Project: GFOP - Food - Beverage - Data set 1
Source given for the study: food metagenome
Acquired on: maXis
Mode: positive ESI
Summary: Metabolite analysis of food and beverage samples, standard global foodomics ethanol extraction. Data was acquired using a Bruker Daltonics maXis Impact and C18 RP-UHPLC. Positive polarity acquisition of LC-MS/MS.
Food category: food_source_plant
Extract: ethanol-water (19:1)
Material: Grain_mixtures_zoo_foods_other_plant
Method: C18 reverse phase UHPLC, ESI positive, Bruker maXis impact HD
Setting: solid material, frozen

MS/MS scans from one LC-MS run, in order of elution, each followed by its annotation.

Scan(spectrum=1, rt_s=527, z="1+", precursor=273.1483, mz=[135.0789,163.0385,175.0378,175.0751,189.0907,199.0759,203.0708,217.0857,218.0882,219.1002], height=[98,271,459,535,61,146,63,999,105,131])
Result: Ion formula C17H21O3+; adduct and structure open.
Annotated peaks: m/z 135.0789 C9H11O+ (C8H10O2 lost); m/z 163.0385 C9H7O3+ (C8H14 lost); m/z 175.0378 C10H7O3+ (C7H14 lost); m/z 175.0751 C11H11O2+ (C6H10O lost); m/z 189.0907 C12H13O2+ (C5H8O lost); m/z 199.0759 C13H11O2+ (C4H10O lost); m/z 203.0708 C12H11O3+ (C5H10 lost); m/z 217.0857 C13H13O3+ (C4H8 lost); m/z 219.1002 C13H15O3+ (C4H6 lost)

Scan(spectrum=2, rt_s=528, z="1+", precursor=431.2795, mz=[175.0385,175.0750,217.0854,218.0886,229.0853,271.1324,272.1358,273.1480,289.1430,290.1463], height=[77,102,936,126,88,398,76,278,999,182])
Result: Likely formula C26H38O5 ([M+H]+, ion C26H39O5+).
Annotated peaks: m/z 175.0385 C10H7O3+; m/z 175.0750 C11H11O2+; m/z 217.0854 C13H13O3+; m/z 229.0853 C14H13O3+; m/z 271.1324 C17H19O3+ (C9H20O2 lost); m/z 273.1480 C17H21O3+ (C9H18O2 lost); m/z 289.1430 C17H21O4+ (C9H18O lost)

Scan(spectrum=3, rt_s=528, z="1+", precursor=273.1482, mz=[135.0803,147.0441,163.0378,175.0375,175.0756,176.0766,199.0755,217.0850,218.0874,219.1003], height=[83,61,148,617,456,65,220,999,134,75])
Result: Ion formula C17H21O3+; adduct and structure open.
Annotated peaks: m/z 135.0803 C9H11O+ (C8H10O2 lost); m/z 147.0441 C9H7O2+ (C8H14O lost); m/z 163.0378 C9H7O3+ (C8H14 lost); m/z 175.0375 C10H7O3+ (C7H14 lost); m/z 175.0756 C11H11O2+ (C6H10O lost); m/z 199.0755 C13H11O2+ (C4H10O lost); m/z 217.0850 C13H13O3+ (C4H8 lost); m/z 219.1003 C13H15O3+ (C4H6 lost)

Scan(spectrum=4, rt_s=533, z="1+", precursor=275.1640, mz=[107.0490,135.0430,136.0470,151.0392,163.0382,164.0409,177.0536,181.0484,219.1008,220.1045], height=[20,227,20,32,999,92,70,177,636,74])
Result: Likely formula C17H22O3 ([M+H]+, ion C17H23O3+).
Annotated peaks: m/z 135.0430 C8H7O2+ (C9H16O lost); m/z 163.0382 C9H7O3+ (C8H16 lost); m/z 177.0536 C10H9O3+ (C7H14 lost); m/z 219.1008 C13H15O3+ (C4H8 lost)
Candidates for C17H22O3 [M+H]+, with the chance of each: Nervogenic acid, CC(C)=CCc1cc(C(=O)O)cc(CC=C(C)C)c1O: 0.24; 3,4-dihydroxy-2,5-bis(3-methylbut-2-enyl)benzaldehyde, CC(C)=CCc1cc(C=O)c(CC=C(C)C)c(O)c1O: 0.05; 2,4-dihydroxy-3,5-bis(3-methylbut-2-enyl)benzaldehyde, CC(C)=CCc1cc(C=O)c(O)c(CC=C(C)C)c1O (in silico): 0.04; not listed: 0.67

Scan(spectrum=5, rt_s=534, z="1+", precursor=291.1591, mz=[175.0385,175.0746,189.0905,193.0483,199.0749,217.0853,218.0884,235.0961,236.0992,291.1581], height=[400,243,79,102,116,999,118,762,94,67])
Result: Likely formula C17H22O4 ([M+H]+, ion C17H23O4+).
Annotated peaks: m/z 175.0385 C10H7O3+ (C7H16O lost); m/z 175.0746 C11H11O2+ (C6H12O2 lost); m/z 189.0905 C12H13O2+ (C5H10O2 lost); m/z 193.0483 C10H9O4+ (C7H14 lost); m/z 217.0853 C13H13O3+ (C4H10O lost); m/z 235.0961 C13H15O4+ (C4H8 lost); m/z 291.1581 precursor

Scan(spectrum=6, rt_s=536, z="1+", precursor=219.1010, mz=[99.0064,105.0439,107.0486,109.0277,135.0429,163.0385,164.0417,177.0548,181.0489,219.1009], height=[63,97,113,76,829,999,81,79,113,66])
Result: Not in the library, but it fragments like 1-[4-hydroxy-3-(3-methylbut-2-enyl)phenyl]ethanone (CC(=O)c1ccc(O)c(CC=C(C)C)c1) offset by +13.9793 = +O -H2. (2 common, 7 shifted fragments) Formula C13H14O3, [M+H]+. Treat the relationship as a lead only. May be an in-source fragment of 4.
Annotated peaks: m/z 107.0486 C7H7O+ (C6H8O2 lost); m/z 109.0277 C6H5O2+ (C7H10O lost); m/z 135.0429 C8H7O2+ (C5H8O lost); m/z 163.0385 C9H7O3+ (C4H8 lost); m/z 177.0548 C10H9O3+ (C3H6 lost); m/z 219.1009 precursor

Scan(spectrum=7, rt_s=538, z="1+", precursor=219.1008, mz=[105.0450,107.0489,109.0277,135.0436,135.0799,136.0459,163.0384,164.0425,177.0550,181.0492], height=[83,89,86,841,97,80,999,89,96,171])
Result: Ion formula C13H15O3+; adduct and structure open.
Annotated peaks: m/z 107.0489 C7H7O+ (C6H8O2 lost); m/z 109.0277 C6H5O2+ (C7H10O lost); m/z 135.0436 C8H7O2+ (C5H8O lost); m/z 135.0799 C9H11O+ (C4H4O2 lost); m/z 163.0384 C9H7O3+ (C4H8 lost); m/z 177.0550 C10H9O3+ (C3H6 lost)

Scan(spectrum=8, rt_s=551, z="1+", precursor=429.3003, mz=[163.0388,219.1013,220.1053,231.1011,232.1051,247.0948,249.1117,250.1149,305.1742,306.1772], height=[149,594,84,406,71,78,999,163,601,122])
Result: Likely formula C27H40O4 ([M+H]+, ion C27H41O4+).
Annotated peaks: m/z 163.0388 C9H7O3+; m/z 219.1013 C13H15O3+; m/z 231.1011 C14H15O3+ (C13H26O lost); m/z 247.0948 C14H15O4+ (C13H26 lost); m/z 249.1117 C14H17O4+ (C13H24 lost); m/z 305.1742 C18H25O4+ (C9H16 lost)

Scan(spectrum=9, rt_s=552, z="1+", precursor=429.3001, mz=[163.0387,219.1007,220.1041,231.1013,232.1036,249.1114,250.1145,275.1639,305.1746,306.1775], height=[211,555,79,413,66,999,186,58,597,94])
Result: Likely formula C27H40O4 ([M+H]+, ion C27H41O4+).
Annotated peaks: m/z 163.0387 C9H7O3+; m/z 219.1007 C13H15O3+; m/z 231.1013 C14H15O3+ (C13H26O lost); m/z 249.1114 C14H17O4+ (C13H24 lost); m/z 275.1639 C17H23O3+ (C10H18O lost); m/z 305.1746 C18H25O4+ (C9H16 lost)
